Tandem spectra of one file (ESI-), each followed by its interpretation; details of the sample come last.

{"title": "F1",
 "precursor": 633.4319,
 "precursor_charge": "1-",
 "ms2": {"587.4266": [100, "C34H60NaO6-"], "311.2209": 50, "253.2158": 42, "281.2470": 21, "351.2154": 19, "565.4443": 19, "369.2261": 18, "233.1143": [17, "C12H18NaO3-"], "171.1016": [16, "C9H15O3-"], "333.2036": 11, "193.0834": [10, "C9H14NaO3-"], "293.2107": 6, "139.1119": [5, "C9H15O-"], "211.1327": 5, "279.2319": 4, "207.0993": 4, "219.0989": 3, "587.3716": 3, "371.2419": 3, "595.4886": 3, "185.1174": 3, "283.1898": 3}}
ID: Ion formula C35H62NaO8-; adduct and structure open. Class: Fatty Acyls. This ion alone may not settle the call. Elutes at 3.1 min. Energy setting: 35.

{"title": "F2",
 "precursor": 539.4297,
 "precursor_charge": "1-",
 "ms2": {"311.2214": [100, "C18H31O4-"], "227.2006": [64, "C14H27O2-"], "539.4297": [49, "C32H59O6- (precursor)"], "171.1020": [14, "C9H15O3-"], "293.2110": [11, "C18H29O3-"], "211.1330": [10, "C12H19O3-"], "285.2059": [4, "C16H29O4-"], "197.1175": 4, "329.2320": 4, "281.2475": 3, "253.2161": 3, "201.1123": 3, "185.1175": 2, "275.2002": 2, "139.1123": 2}}
ID: Ion formula C32H59O6-; adduct and structure open. Class: Fatty Acyls. Elutes at 3.1 min. Energy setting: 35.

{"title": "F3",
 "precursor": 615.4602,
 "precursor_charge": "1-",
 "ms2": {"311.2213": 100, "615.4614": [90, "C36H64NaO6- (precursor)"], "303.2314": 57, "335.2213": 45, "279.2318": 35, "579.4607": 22, "281.2472": 20, "171.1019": [16, "C9H15O3-"], "293.2109": 15, "361.2369": 8, "317.2113": 7, "211.1332": [7, "C12H19O3-"], "253.2159": 7, "139.1125": [6, "C9H15O-"], "267.2312": 6, "193.1227": [5, "C12H17O2-"], "288.1566": 4, "201.1123": [4, "C10H17O4-"], "307.2637": [4, "C20H35O2-"], "213.8833": 4, "206.9807": 4, "97.9843": 4}}
ID: Ion formula C36H64NaO6-; adduct and structure open. This ion alone may not settle the call. Elutes at 3.1 min. Energy setting: 35.

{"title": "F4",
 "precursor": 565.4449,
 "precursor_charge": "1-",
 "ms2": {"311.2214": [100, "C18H31O4-"], "253.2162": [58, "C16H29O2-"], "565.4451": [46, "C34H61O6- (precursor)"], "171.1020": [15, "C9H15O3-"], "293.2110": [9, "C18H29O3-"], "211.1331": [7, "C12H19O3-"], "329.2319": 4, "201.1124": 3, "197.1175": 3, "139.1122": 3, "185.1175": 2, "199.1331": 2}}
ID: Ion formula C34H61O6-; adduct and structure open. Elutes at 3.1 min. Energy setting: 35.

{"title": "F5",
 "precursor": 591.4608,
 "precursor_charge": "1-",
 "ms2": {"311.2212": [100, "C18H31O4-"], "279.2315": [54, "C18H31O2-"], "591.4603": [39, "C36H63O6- (precursor)"], "293.2107": [12, "C18H29O3-"], "171.1018": [8, "C9H15O3-"], "211.1328": [7, "C12H19O3-"], "329.2318": [4, "C18H33O5-"], "197.1172": 3, "281.2471": 3, "309.2057": 3, "199.1328": 2}}
ID: Ion formula C36H63O6-; adduct and structure open. Elutes at 3.1 min. Energy setting: 35.

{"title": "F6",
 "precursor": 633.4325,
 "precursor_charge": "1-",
 "ms2": {"353.2318": 100, "281.2472": 91, "589.4393": [91, "C34H62NaO6-"], "371.2421": 90, "311.2214": 49, "311.2001": 31, "567.4581": 31, "255.2321": [27, "C16H31O2-"], "195.1022": [25, "C11H15O3-"], "312.2261": 22, "171.1016": [18, "C9H15O3-"], "139.1120": [16, "C9H15O-"], "293.2133": [16, "C18H29O3-"], "149.0967": [15, "C10H13O-"], "157.0862": [14, "C8H13O3-"], "211.1335": [13, "C12H19O3-"], "484.3990": 12, "313.2375": 12, "81.0789": 12, "328.3239": 12, "339.8790": 11, "548.1957": 11}}
ID: Ion formula C35H62NaO8-; adduct and structure open. This ion alone may not settle the call. Elutes at 3.1 min. Energy setting: 35.

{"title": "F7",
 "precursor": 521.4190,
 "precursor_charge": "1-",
 "ms2": {"225.1849": [100, "C14H25O2-"], "521.4196": [75, "C32H57O5- (precursor)"], "295.2264": [64, "C18H31O3-"], "279.2315": [34, "C18H31O2-"], "241.1798": [18, "C14H25O3-"], "253.2159": [15, "C16H29O2-"], "227.2006": [14, "C14H27O2-"], "313.2376": [10, "C18H33O4-"], "171.1018": [9, "C9H15O3-"], "267.1951": [6, "C16H27O3-"], "277.2162": [6, "C18H29O2-"], "281.2478": [6, "C18H33O2-"], "248.9598": 5, "112.9849": 5, "293.2118": [5, "C18H29O3-"], "163.9208": 4, "219.1766": 3, "223.1684": 3, "222.8149": 3, "133.8519": 3, "201.1781": 3, "199.0715": 3}}
ID: Ion formula C32H57O5-; adduct and structure open. Class: Fatty Acyls. Elutes at 3.1 min. Energy setting: 35.

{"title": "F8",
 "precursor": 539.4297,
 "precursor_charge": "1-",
 "ms2": {"311.2213": [100, "C18H31O4-"], "227.2005": [55, "C14H27O2-"], "539.4290": [50, "C32H59O6- (precursor)"], "171.1019": [18, "C9H15O3-"], "293.2109": [11, "C18H29O3-"], "269.2473": [10, "C17H33O2-"], "285.2059": [7, "C16H29O4-"], "211.1329": [7, "C12H19O3-"], "281.2474": [6, "C18H33O2-"], "329.2314": [5, "C18H33O5-"], "139.1121": [4, "C9H15O-"], "493.3886": [4, "C30H53O5-"], "197.1175": [4, "C11H17O3-"], "201.1119": 4, "253.2167": 3, "275.2010": 3, "313.2367": 3, "225.1849": 3, "271.8613": 2, "257.1747": 2}}
ID: Ion formula C32H59O6-; adduct and structure open. Class: Fatty Acyls. Elutes at 3.1 min. Energy setting: 35.

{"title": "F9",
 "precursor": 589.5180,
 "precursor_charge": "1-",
 "ms2": {"307.2628": [100, "C20H35O2-"], "281.2473": [57, "C18H33O2-"], "293.2109": [25, "C18H29O3-"], "309.2056": [22, "C18H29O4-"], "279.2315": [17, "C18H31O2-"], "291.1953": [9, "C18H27O3-"], "253.2159": [8, "C16H29O2-"], "335.2212": [8, "C20H31O4-"], "277.2161": [7, "C18H29O2-"], "171.1017": [6, "C9H15O3-"], "311.2214": [6, "C18H31O4-"], "295.2259": 3, "197.1172": 3, "209.1172": 3, "185.1171": 3, "307.1898": 2}}
ID: Ion formula C38H69O4-; adduct and structure open. Elutes at 3.0 min. Energy setting: 35.

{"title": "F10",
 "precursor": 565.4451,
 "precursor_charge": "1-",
 "ms2": {"311.2214": [100, "C18H31O4-"], "253.2161": [67, "C16H29O2-"], "565.4449": [50, "C34H61O6- (precursor)"], "171.1019": [16, "C9H15O3-"], "293.2109": [12, "C18H29O3-"], "211.1331": [8, "C12H19O3-"], "329.2320": [4, "C18H33O5-"], "283.1903": 4, "197.1176": 3, "281.2473": 3, "201.1123": 3, "139.1121": 3, "185.1173": 2, "275.2003": 2, "285.2057": 2}}
ID: Ion formula C34H61O6-; adduct and structure open. Elutes at 3.1 min. Energy setting: 35.

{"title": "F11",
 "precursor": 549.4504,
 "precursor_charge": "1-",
 "ms2": {"549.4500": [100, "C34H61O5- (precursor)"], "269.2106": [41, "C16H29O3-"], "297.2417": [28, "C18H33O3-"], "295.2260": [15, "C18H31O3-"], "279.2314": [12, "C18H31O2-"], "251.2001": [10, "C16H27O2-"], "271.2262": [9, "C16H31O3-"], "281.2467": [6, "C18H33O2-"], "267.1959": [5, "C16H27O3-"], "253.2158": [5, "C16H29O2-"], "171.1019": [4, "C9H15O3-"], "277.2151": [4, "C18H29O2-"], "503.4207": 2, "515.2203": 2, "275.1327": 2, "183.1011": [2, "C10H15O3-"], "207.2092": [2, "C15H27-"], "146.0319": 2, "128.0982": 2}}
ID: C34H61O5-; most likely C34H62O5 as [M-H]-. No structure assigned. Elutes at 3.1 min. Energy setting: 35.

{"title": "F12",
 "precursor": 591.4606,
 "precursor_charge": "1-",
 "ms2": {"311.2212": [100, "C18H31O4-"], "279.2315": [62, "C18H31O2-"], "591.4602": [49, "C36H63O6- (precursor)"], "293.2108": [13, "C18H29O3-"], "211.1329": [10, "C12H19O3-"], "171.1017": [8, "C9H15O3-"], "329.2316": [5, "C18H33O5-"], "281.2472": [5, "C18H33O2-"], "309.2055": [4, "C18H29O4-"], "197.1174": 3, "181.1224": 2}}
ID: Ion formula C36H63O6-; adduct and structure open. Class: Fatty Acyls. Elutes at 3.0 min. Energy setting: 35.

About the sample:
Sample origin: Homo sapiens
Acquired on: Obitrap ID-X Tribrid
This injection: material: tibial bone; decomposition stage: Skeletonised; time: 872 days post-mortem; clinical group: deceased body donor; method: HILIC, negative ESI, metabolomics
Dataset: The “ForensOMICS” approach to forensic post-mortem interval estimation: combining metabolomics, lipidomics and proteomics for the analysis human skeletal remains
